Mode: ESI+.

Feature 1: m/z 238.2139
mass 95.0849, intensity 100, assignment C7H11+; mass 119.0843, intensity 93, assignment C9H11+; mass 105.0691, intensity 92, assignment C8H9+; mass 107.0841, intensity 77, assignment C8H11+; mass 109.1005, intensity 76, assignment C8H13+; mass 81.0707, intensity 75, assignment C6H9+; mass 93.0699, intensity 61, assignment C7H9+; mass 147.1155, intensity 59; mass 121.0991, intensity 57; mass 161.1305, intensity 54, assignment C12H17+ loss of C3H11NO; mass 133.0996, intensity 53; mass 179.1424, intensity 49, assignment C12H19O+ loss of C3H9N; mass 203.1773, intensity 48, assignment C15H23+ loss of H2O + NH3; mass 69.0711, intensity 45, assignment C5H9+; mass 71.0497, intensity 40, assignment C4H7O+; mass 123.1144, intensity 27; mass 67.0546, intensity 26, assignment C5H7+; mass 99.0435, intensity 26; mass 91.0539, intensity 26, assignment C7H7+; mass 175.1454, intensity 25; mass 151.1131, intensity 24; mass 79.0536, intensity 21, assignment C6H7+; mass 55.0548, intensity 21, assignment C4H7+; mass 145.0997, intensity 20; mass 135.1144, intensity 19; mass 59.0492, intensity 18, assignment C3H7O+; mass 159.1151, intensity 17; mass 111.0803, intensity 16, assignment C7H11O+; mass 83.0863, intensity 16, assignment C6H11+; mass 57.0709, intensity 13, assignment C4H9+; mass 201.1617, intensity 12; mass 163.1428, intensity 12; mass 120.0870, intensity 11; mass 137.0968, intensity 11, assignment C9H13O+; mass 148.1208, intensity 10; mass 162.1378, intensity 10
Call: Likely formula C15H24O ([M+NH4]+, ion C15H28NO+). Eluted at 26.1 min.

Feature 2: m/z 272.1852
mass 107.0850, intensity 100, assignment C8H11+; mass 93.0693, intensity 89, assignment C7H9+; mass 135.1158, intensity 77, assignment C10H15+; mass 109.1003, intensity 41, assignment C8H13+; mass 153.1253, intensity 24, assignment C10H17O+; mass 91.0543, intensity 22, assignment C7H7+; mass 95.0846, intensity 16, assignment C7H11+; mass 79.0539, intensity 11, assignment C6H7+; mass 119.0843, intensity 8, assignment C9H11+; mass 136.1179, intensity 7; mass 108.0894, intensity 7; mass 77.0382, intensity 6, assignment C6H5+; mass 105.0688, intensity 6, assignment C8H9+; mass 94.0733, intensity 6; mass 81.0694, intensity 5, assignment C6H9+; mass 55.0549, intensity 4; mass 57.0713, intensity 4; mass 110.1051, intensity 3; mass 67.0559, intensity 3; mass 69.0692, intensity 3; mass 125.1304, intensity 3; mass 97.0644, intensity 2
Call: Likely formula C14H22O4 ([M+NH4]+, ion C14H26NO4+). Eluted at 26.0 min.

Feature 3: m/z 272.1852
mass 135.1163, intensity 100, assignment C10H15+; mass 93.0700, intensity 46, assignment C7H9+; mass 153.1262, intensity 38, assignment C10H17O+; mass 107.0852, intensity 29, assignment C8H11+; mass 109.1010, intensity 14, assignment C8H13+; mass 136.1202, intensity 9; mass 195.1377, intensity 8, assignment C12H19O2+ loss of C2H7NO2; mass 95.0856, intensity 4, assignment C7H11+; mass 154.1302, intensity 3; mass 94.0728, intensity 3; mass 91.0548, intensity 3; mass 108.0885, intensity 3
Call: Likely formula C14H22O4 ([M+NH4]+, ion C14H26NO4+). Eluted at 25.9 min.

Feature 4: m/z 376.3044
mass 85.0641, intensity 100, assignment C5H9O+; mass 169.1578, intensity 94, assignment C11H21O+; mass 81.0699, intensity 75, assignment C6H9+; mass 67.0542, intensity 55, assignment C5H7+; mass 155.1061, intensity 54, assignment C9H15O2+; mass 109.1004, intensity 44, assignment C8H13+; mass 277.2115, intensity 37; mass 125.0984, intensity 32; mass 171.1051, intensity 29; mass 99.0823, intensity 27; mass 57.0326, intensity 27, assignment C3H5O+; mass 97.0991, intensity 25; mass 83.0844, intensity 25, assignment C6H11+; mass 95.0856, intensity 22, assignment C7H11+; mass 93.0733, intensity 22; mass 123.1169, intensity 22, assignment C9H15+; mass 147.1164, intensity 19, assignment C11H15+; mass 71.0861, intensity 18, assignment C5H11+; mass 91.0532, intensity 18, assignment C7H7+; mass 107.0851, intensity 18, assignment C8H11+; mass 259.2080, intensity 16; mass 137.0914, intensity 14; mass 135.1149, intensity 14, assignment C10H15+; mass 139.1076, intensity 14; mass 79.0528, intensity 14, assignment C6H7+; mass 161.1330, intensity 14, assignment C12H17+; mass 69.0705, intensity 13, assignment C5H9+; mass 95.0526, intensity 13; mass 186.1568, intensity 12; mass 156.1000, intensity 12, assignment C8H14NO2+; mass 157.1056, intensity 12; mass 163.1114, intensity 11, assignment C11H15O+; mass 195.1388, intensity 10, assignment C12H19O2+; mass 177.1241, intensity 10; mass 55.0568, intensity 10; mass 151.1098, intensity 9, assignment C10H15O+
Call: Likely formula C20H38O5 ([M+NH4]+, ion C20H42NO5+). Likely class: Fatty Acyls. Eluted at 26.0 min.

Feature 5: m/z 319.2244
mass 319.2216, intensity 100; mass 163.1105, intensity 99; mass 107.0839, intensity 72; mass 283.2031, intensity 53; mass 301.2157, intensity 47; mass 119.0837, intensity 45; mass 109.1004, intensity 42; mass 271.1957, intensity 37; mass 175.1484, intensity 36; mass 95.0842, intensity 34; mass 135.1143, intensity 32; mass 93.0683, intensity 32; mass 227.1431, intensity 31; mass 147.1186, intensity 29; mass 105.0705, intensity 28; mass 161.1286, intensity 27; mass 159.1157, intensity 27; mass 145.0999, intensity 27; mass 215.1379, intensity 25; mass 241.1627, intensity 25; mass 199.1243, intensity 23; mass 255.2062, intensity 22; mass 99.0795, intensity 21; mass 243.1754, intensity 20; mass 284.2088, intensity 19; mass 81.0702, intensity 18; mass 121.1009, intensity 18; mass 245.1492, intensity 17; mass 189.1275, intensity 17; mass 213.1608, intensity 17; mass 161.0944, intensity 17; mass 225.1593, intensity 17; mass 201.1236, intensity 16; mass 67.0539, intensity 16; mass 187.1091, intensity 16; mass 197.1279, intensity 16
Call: No confident match or formula. Eluted at 26.0 min.

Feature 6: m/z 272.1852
mass 107.0849, intensity 100, assignment C8H11+; mass 93.0698, intensity 77, assignment C7H9+; mass 91.0545, intensity 61, assignment C7H7+; mass 109.1011, intensity 42, assignment C8H13+; mass 77.0387, intensity 28, assignment C6H5+; mass 105.0696, intensity 26, assignment C8H9+; mass 135.1156, intensity 25, assignment C10H15+; mass 79.0545, intensity 21, assignment C6H7+; mass 95.0863, intensity 20, assignment C7H11+; mass 67.0548, intensity 15, assignment C5H7+; mass 55.0548, intensity 14, assignment C4H7+; mass 81.0700, intensity 12, assignment C6H9+; mass 119.0838, intensity 9, assignment C9H11+; mass 94.0717, intensity 9; mass 69.0704, intensity 9, assignment C5H9+; mass 110.1044, intensity 7; mass 92.0567, intensity 7; mass 108.0887, intensity 6; mass 153.1253, intensity 5, assignment C10H17O+; mass 96.0899, intensity 4; mass 57.0709, intensity 3; mass 78.0432, intensity 3; mass 59.0516, intensity 2; mass 142.0777, intensity 2; mass 117.0675, intensity 2; mass 136.1183, intensity 2; mass 57.0355, intensity 2
Call: Likely formula C14H22O4 ([M+NH4]+, ion C14H26NO4+). Eluted at 26.0 min.

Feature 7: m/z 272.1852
mass 135.1163, intensity 100, assignment C10H15+; mass 93.0707, intensity 49, assignment C7H9+; mass 153.1254, intensity 29, assignment C10H17O+; mass 107.0844, intensity 28, assignment C8H11+; mass 136.1182, intensity 11; mass 109.1000, intensity 10, assignment C8H13+; mass 195.1347, intensity 8; mass 154.1278, intensity 6; mass 91.0528, intensity 5, assignment C7H7+; mass 121.0974, intensity 5; mass 81.0692, intensity 5, assignment C6H9+; mass 95.0852, intensity 4, assignment C7H11+; mass 67.0558, intensity 4; mass 79.0517, intensity 4; mass 69.0698, intensity 3; mass 163.1413, intensity 3; mass 131.0816, intensity 3; mass 197.1258, intensity 3; mass 212.1367, intensity 3; mass 97.0648, intensity 3; mass 211.1047, intensity 3; mass 85.0970, intensity 3; mass 177.1220, intensity 3; mass 108.0858, intensity 3; mass 94.0689, intensity 2; mass 71.0501, intensity 2; mass 119.0837, intensity 2; mass 105.0682, intensity 2; mass 57.0684, intensity 2
Call: Likely formula C14H22O4 ([M+NH4]+, ion C14H26NO4+). Eluted at 26.1 min.

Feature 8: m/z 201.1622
mass 105.0696, intensity 100, assignment C8H9+ loss of C7H12; mass 91.0537, intensity 67, assignment C7H7+; mass 119.0852, intensity 53, assignment C9H11+ loss of C6H10; mass 130.0760, intensity 48; mass 145.1003, intensity 47; mass 93.0682, intensity 43, assignment C7H9+; mass 117.0682, intensity 36, assignment C9H9+ loss of C6H12; mass 128.0630, intensity 35; mass 131.0828, intensity 33; mass 79.0544, intensity 33, assignment C6H7+; mass 129.0678, intensity 32; mass 115.0531, intensity 32, assignment C9H7+ loss of C6H14; mass 81.0705, intensity 29, assignment C6H9+; mass 77.0399, intensity 26; mass 143.0843, intensity 25, assignment C11H11+ loss of C4H10; mass 144.0904, intensity 25; mass 142.0755, intensity 23; mass 95.0835, intensity 22; mass 55.0539, intensity 18, assignment C4H7+; mass 146.1015, intensity 15; mass 116.0615, intensity 13; mass 69.0726, intensity 12; mass 67.0513, intensity 11; mass 92.0598, intensity 11; mass 147.1080, intensity 11; mass 103.0535, intensity 10, assignment C8H7+ loss of C7H14; mass 130.1292, intensity 10; mass 95.0552, intensity 9; mass 158.1057, intensity 9; mass 157.1054, intensity 8; mass 159.1055, intensity 8; mass 68.9968, intensity 7; mass 106.0740, intensity 7; mass 133.1010, intensity 7; mass 121.1029, intensity 6; mass 159.0596, intensity 6
Call: Ion formula C15H21+; adduct and structure open. Eluted at 26.3 min.

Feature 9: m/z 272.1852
mass 107.0851, intensity 100, assignment C8H11+; mass 93.0697, intensity 85, assignment C7H9+; mass 135.1160, intensity 74, assignment C10H15+; mass 109.1004, intensity 42, assignment C8H13+; mass 153.1257, intensity 24, assignment C10H17O+; mass 91.0540, intensity 17, assignment C7H7+; mass 95.0858, intensity 17, assignment C7H11+; mass 79.0550, intensity 8, assignment C6H7+; mass 105.0693, intensity 7, assignment C8H9+; mass 108.0870, intensity 7; mass 136.1204, intensity 6; mass 94.0736, intensity 6; mass 119.0856, intensity 5, assignment C9H11+; mass 81.0707, intensity 5, assignment C6H9+; mass 77.0376, intensity 4, assignment C6H5+; mass 69.0711, intensity 4; mass 55.0547, intensity 4; mass 57.0696, intensity 3; mass 67.0543, intensity 3; mass 154.1314, intensity 3; mass 120.0910, intensity 3; mass 110.1054, intensity 2
Call: Likely formula C14H22O4 ([M+NH4]+, ion C14H26NO4+). Eluted at 25.9 min.

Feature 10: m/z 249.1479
mass 105.0691, intensity 100, assignment C8H9+; mass 91.0539, intensity 87, assignment C7H7+; mass 119.0843, intensity 74, assignment C9H11+; mass 107.0852, intensity 64, assignment C8H11+; mass 79.0544, intensity 63, assignment C6H7+; mass 95.0851, intensity 58, assignment C7H11+; mass 81.0694, intensity 48, assignment C6H9+; mass 93.0688, intensity 47, assignment C7H9+; mass 67.0535, intensity 40, assignment C5H7+; mass 143.0824, intensity 38; mass 157.0994, intensity 38, assignment C12H13+ loss of C3H8O3; mass 121.0654, intensity 31, assignment C8H9O+; mass 163.0757, intensity 30, assignment C10H11O2+ loss of C5H10O; mass 199.1472, intensity 29; mass 55.0557, intensity 29; mass 117.0703, intensity 28, assignment C9H9+; mass 175.0776, intensity 26; mass 147.0788, intensity 25, assignment C10H11O+; mass 69.0686, intensity 24, assignment C5H9+; mass 107.0498, intensity 24, assignment C7H7O+; mass 161.0571, intensity 23; mass 121.0951, intensity 19; mass 149.0576, intensity 19, assignment C9H9O2+; mass 135.0435, intensity 18, assignment C8H7O2+; mass 77.0376, intensity 18, assignment C6H5+; mass 142.0782, intensity 18; mass 133.0985, intensity 17; mass 145.0978, intensity 17; mass 131.0853, intensity 17; mass 109.0655, intensity 16, assignment C7H9O+; mass 159.1147, intensity 16, assignment C12H15+ loss of C3H6O3; mass 129.0699, intensity 15; mass 161.0893, intensity 14; mass 147.1116, intensity 14; mass 128.0614, intensity 13; mass 189.0915, intensity 13, assignment C12H13O2+ loss of C3H8O
Call: Likely formula C15H20O3 ([M+H]+, ion C15H21O3+). Eluted at 25.8 min.

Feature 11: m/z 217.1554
mass 105.0691, intensity 100, assignment C8H9+; mass 91.0542, intensity 55, assignment C7H7+; mass 93.0692, intensity 46, assignment C7H9+; mass 81.0686, intensity 43, assignment C6H9+; mass 119.0833, intensity 40; mass 55.0546, intensity 32, assignment C4H7+; mass 107.0841, intensity 29, assignment C8H11+; mass 131.0837, intensity 28; mass 145.0995, intensity 27; mass 67.0554, intensity 26, assignment C5H7+; mass 79.0565, intensity 25; mass 117.0679, intensity 25, assignment C9H9+; mass 142.0754, intensity 25; mass 69.0696, intensity 21, assignment C5H9+; mass 130.0749, intensity 21; mass 77.0383, intensity 18, assignment C6H5+; mass 129.0695, intensity 18; mass 121.0616, intensity 18; mass 159.1126, intensity 17; mass 133.1022, intensity 14; mass 143.0880, intensity 13; mass 128.0614, intensity 13; mass 141.0686, intensity 13; mass 121.0958, intensity 12; mass 123.0768, intensity 11; mass 175.1074, intensity 10; mass 115.0522, intensity 10, assignment C9H7+; mass 71.0500, intensity 9, assignment C4H7O+; mass 95.0838, intensity 9, assignment C7H11+; mass 135.0800, intensity 8, assignment C9H11O+ loss of C6H10; mass 95.0477, intensity 7, assignment C6H7O+; mass 144.0896, intensity 7; mass 65.0387, intensity 6, assignment C5H5+; mass 116.0573, intensity 6; mass 109.1014, intensity 6, assignment C8H13+; mass 160.1209, intensity 5
Call: Ion formula C15H21O+; adduct and structure open. Eluted at 26.2 min.

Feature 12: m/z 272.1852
mass 135.1162, intensity 100, assignment C10H15+; mass 93.0698, intensity 53, assignment C7H9+; mass 153.1263, intensity 37, assignment C10H17O+; mass 107.0854, intensity 33, assignment C8H11+; mass 109.1004, intensity 12, assignment C8H13+; mass 136.1188, intensity 9; mass 195.1365, intensity 8, assignment C12H19O2+ loss of C2H7NO2; mass 95.0856, intensity 4, assignment C7H11+; mass 154.1300, intensity 4; mass 94.0734, intensity 3; mass 91.0539, intensity 3; mass 108.0904, intensity 2
Call: Likely formula C14H22O4 ([M+NH4]+, ion C14H26NO4+). Eluted at 26.0 min.

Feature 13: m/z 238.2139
mass 105.0689, intensity 100, assignment C8H9+; mass 91.0540, intensity 86, assignment C7H7+; mass 67.0549, intensity 86, assignment C5H7+; mass 81.0696, intensity 74, assignment C6H9+; mass 93.0697, intensity 64, assignment C7H9+; mass 79.0549, intensity 63, assignment C6H7+; mass 55.0552, intensity 60, assignment C4H7+; mass 119.0840, intensity 50, assignment C9H11+; mass 95.0843, intensity 48, assignment C7H11+; mass 77.0378, intensity 46, assignment C6H5+; mass 69.0696, intensity 30, assignment C5H9+; mass 107.0842, intensity 28, assignment C8H11+; mass 71.0499, intensity 16, assignment C4H7O+; mass 131.0858, intensity 16; mass 133.0993, intensity 13; mass 106.0732, intensity 12; mass 117.0680, intensity 11, assignment C9H9+; mass 145.1011, intensity 11; mass 59.0499, intensity 10, assignment C3H7O+; mass 53.0390, intensity 9, assignment C4H5+; mass 109.1006, intensity 8, assignment C8H13+; mass 57.0693, intensity 8, assignment C4H9+; mass 65.0395, intensity 7, assignment C5H5+; mass 82.0731, intensity 7; mass 121.0986, intensity 7; mass 115.0497, intensity 7; mass 92.0572, intensity 6; mass 57.0352, intensity 6; mass 130.0781, intensity 6; mass 56.0577, intensity 5; mass 103.0537, intensity 5, assignment C8H7+; mass 96.0874, intensity 5; mass 95.0487, intensity 5, assignment C6H7O+; mass 120.0886, intensity 5; mass 83.0472, intensity 5, assignment C5H7O+; mass 111.0786, intensity 5, assignment C7H11O+
Call: Ion formula C15H28NO+; adduct and structure open. Eluted at 26.1 min.

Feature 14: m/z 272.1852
mass 93.0694, intensity 100, assignment C7H9+; mass 91.0532, intensity 100, assignment C7H7+; mass 107.0848, intensity 76, assignment C8H11+; mass 109.1011, intensity 46, assignment C8H13+; mass 95.0851, intensity 34, assignment C7H11+; mass 105.0701, intensity 32, assignment C8H9+; mass 77.0405, intensity 30; mass 81.0685, intensity 24, assignment C6H9+; mass 79.0541, intensity 22, assignment C6H7+; mass 55.0534, intensity 19, assignment C4H7+; mass 135.1130, intensity 17; mass 69.0682, intensity 17, assignment C5H9+; mass 92.0582, intensity 14; mass 94.0702, intensity 11; mass 67.0553, intensity 10, assignment C5H7+; mass 145.0992, intensity 8; mass 119.0817, intensity 7; mass 80.0596, intensity 7; mass 181.0974, intensity 7; mass 117.1063, intensity 7; mass 198.1094, intensity 7; mass 97.0660, intensity 6; mass 95.0454, intensity 6; mass 156.0936, intensity 6; mass 91.1146, intensity 6; mass 147.1094, intensity 6; mass 79.0801, intensity 5; mass 83.0816, intensity 5; mass 153.1209, intensity 5; mass 83.0472, intensity 5, assignment C5H7O+; mass 153.0699, intensity 5; mass 66.0454, intensity 5; mass 59.0487, intensity 4, assignment C3H7O+; mass 131.0810, intensity 4; mass 147.0762, intensity 4; mass 69.0320, intensity 4, assignment C4H5O+
Call: Likely formula C14H22O4 ([M+NH4]+, ion C14H26NO4+). Eluted at 26.1 min.

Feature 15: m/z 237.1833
mass 179.1422, intensity 100, assignment C12H19O+ loss of C3H6O; mass 95.0846, intensity 78, assignment C7H11+; mass 121.1006, intensity 67; mass 119.0847, intensity 64, assignment C9H11+; mass 107.0848, intensity 62, assignment C8H11+; mass 93.0689, intensity 61, assignment C7H9+; mass 151.1115, intensity 58, assignment C10H15O+ loss of C5H10O; mass 81.0704, intensity 57, assignment C6H9+; mass 161.1311, intensity 53, assignment C12H17+ loss of C3H8O2; mass 109.1012, intensity 50, assignment C8H13+; mass 105.0688, intensity 44, assignment C8H9+; mass 71.0496, intensity 41, assignment C4H7O+; mass 159.1153, intensity 32, assignment C12H15+ loss of C3H10O2; mass 69.0700, intensity 30, assignment C5H9+; mass 55.0550, intensity 28, assignment C4H7+; mass 123.1137, intensity 26; mass 147.1146, intensity 26, assignment C11H15+ loss of C4H10O2; mass 133.0972, intensity 25; mass 135.1160, intensity 25, assignment C10H15+; mass 167.1398, intensity 22; mass 111.0796, intensity 21, assignment C7H11O+; mass 67.0544, intensity 21, assignment C5H7+; mass 145.0987, intensity 20; mass 79.0536, intensity 19, assignment C6H7+; mass 91.0540, intensity 19, assignment C7H7+; mass 123.0782, intensity 19; mass 99.0435, intensity 16, assignment C5H7O2+; mass 83.0855, intensity 14, assignment C6H11+; mass 83.0480, intensity 13, assignment C5H7O+; mass 180.1490, intensity 13; mass 175.1451, intensity 12; mass 85.0650, intensity 12, assignment C5H9O+; mass 162.1346, intensity 11; mass 57.0706, intensity 11, assignment C4H9+; mass 203.1773, intensity 10; mass 97.0993, intensity 10, assignment C7H13+
Call: Likely formula C15H24O2 ([M+H]+, ion C15H25O2+). Eluted at 25.9 min.
Possible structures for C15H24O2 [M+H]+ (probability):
  32% CC(C)=CCCC(C)C12C=CC(C)(CC1)OO2
  68% none of these

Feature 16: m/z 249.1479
mass 175.0761, intensity 100, assignment C11H11O2+ loss of C4H10O; mass 199.1467, intensity 97; mass 163.0745, intensity 96, assignment C10H11O2+ loss of C5H10O; mass 231.1366, intensity 75, assignment C15H19O2+ loss of H2O; mass 107.0842, intensity 65, assignment C8H11+; mass 161.0584, intensity 52, assignment C10H9O2+ loss of C5H12O; mass 95.0861, intensity 46, assignment C7H11+; mass 189.0954, intensity 45; mass 185.1294, intensity 42; mass 105.0704, intensity 41, assignment C8H9+; mass 93.0700, intensity 40, assignment C7H9+; mass 69.0698, intensity 40, assignment C5H9+; mass 157.1001, intensity 38, assignment C12H13+ loss of C3H8O3; mass 149.0603, intensity 35, assignment C9H9O2+; mass 159.1161, intensity 33, assignment C12H15+ loss of C3H6O3; mass 135.0420, intensity 33, assignment C8H7O2+; mass 119.0872, intensity 30; mass 135.0786, intensity 30, assignment C9H11O+; mass 145.0994, intensity 30; mass 133.0997, intensity 27; mass 203.1382, intensity 25; mass 81.0700, intensity 25, assignment C6H9+; mass 213.1261, intensity 25, assignment C15H17O+ loss of 2 H2O; mass 143.0833, intensity 23, assignment C11H11+; mass 147.1125, intensity 23; mass 107.0483, intensity 22, assignment C7H7O+; mass 131.0844, intensity 22; mass 123.0787, intensity 22, assignment C8H11O+; mass 161.0910, intensity 21; mass 217.1574, intensity 21; mass 175.1401, intensity 21; mass 161.1277, intensity 19; mass 55.0541, intensity 19, assignment C4H7+; mass 147.0766, intensity 18; mass 91.0561, intensity 17; mass 117.0711, intensity 15
Call: Likely formula C15H20O3 ([M+H]+, ion C15H21O3+). Eluted at 25.8 min.
Possible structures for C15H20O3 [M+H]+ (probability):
  29% Atractylenolide III, C=C1CCCC2(C)CC3(O)OC(=O)C(C)=C3CC12
  4% CC1=C2CC3C(C)(O)CCCC3(C)C=C2OC1=O
  67% none of these

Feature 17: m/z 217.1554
mass 91.0548, intensity 100, assignment C7H7+; mass 105.0695, intensity 76, assignment C8H9+; mass 79.0540, intensity 63, assignment C6H7+; mass 77.0399, intensity 55; mass 55.0545, intensity 51, assignment C4H7+; mass 119.0845, intensity 35, assignment C9H11+ loss of C6H10O; mass 129.0690, intensity 34; mass 67.0560, intensity 30; mass 81.0690, intensity 29, assignment C6H9+; mass 128.0606, intensity 28; mass 142.0766, intensity 25; mass 141.0708, intensity 25; mass 115.0546, intensity 24, assignment C9H7+; mass 103.0541, intensity 19, assignment C8H7+; mass 117.0666, intensity 17; mass 93.0687, intensity 16, assignment C7H9+; mass 131.0819, intensity 15; mass 65.0387, intensity 14, assignment C5H5+; mass 53.0408, intensity 14; mass 143.0828, intensity 12; mass 145.1008, intensity 11; mass 57.0717, intensity 10; mass 92.0587, intensity 9; mass 160.0910, intensity 8; mass 116.0652, intensity 7; mass 121.0595, intensity 7; mass 55.0171, intensity 7, assignment C3H3O+; mass 79.0950, intensity 6; mass 107.0852, intensity 6, assignment C8H11+; mass 120.0912, intensity 6; mass 144.0897, intensity 6; mass 133.0976, intensity 6; mass 145.0637, intensity 6, assignment C10H9O+ loss of C5H12; mass 134.1036, intensity 5; mass 157.0973, intensity 5; mass 67.0874, intensity 5
Call: Ion formula C15H21O+; adduct and structure open. Eluted at 26.2 min.

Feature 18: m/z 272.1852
mass 135.1151, intensity 100, assignment C10H15+; mass 107.0851, intensity 88, assignment C8H11+; mass 93.0704, intensity 81, assignment C7H9+; mass 109.1004, intensity 29, assignment C8H13+; mass 91.0534, intensity 29, assignment C7H7+; mass 153.1271, intensity 24, assignment C10H17O+; mass 95.0848, intensity 21, assignment C7H11+; mass 105.0682, intensity 20, assignment C8H9+; mass 79.0547, intensity 13, assignment C6H7+; mass 67.0553, intensity 9, assignment C5H7+; mass 108.0900, intensity 9; mass 55.0540, intensity 9, assignment C4H7+; mass 81.0679, intensity 9; mass 119.0840, intensity 9, assignment C9H11+; mass 69.0676, intensity 8; mass 120.0915, intensity 6; mass 214.1524, intensity 6; mass 83.0840, intensity 6, assignment C6H11+; mass 107.1431, intensity 5; mass 57.0702, intensity 5, assignment C4H9+; mass 69.0851, intensity 5; mass 131.0794, intensity 5; mass 93.1204, intensity 5; mass 147.1046, intensity 5; mass 145.0982, intensity 4; mass 77.0355, intensity 4; mass 106.0772, intensity 4; mass 121.0623, intensity 4; mass 155.0749, intensity 4; mass 136.1153, intensity 3; mass 175.1525, intensity 3; mass 109.0613, intensity 3; mass 214.0934, intensity 3; mass 110.1082, intensity 3; mass 71.0518, intensity 3; mass 159.1127, intensity 3
Call: Likely formula C14H22O4 ([M+NH4]+, ion C14H26NO4+). Eluted at 26.1 min.

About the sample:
Species: Sarcandra hainanensis
Instrument: 6520B Q-TOF LC/MS
Material: plant extract
Dataset: UPLC-MS/MS data of Sarcandra hainanensis extract
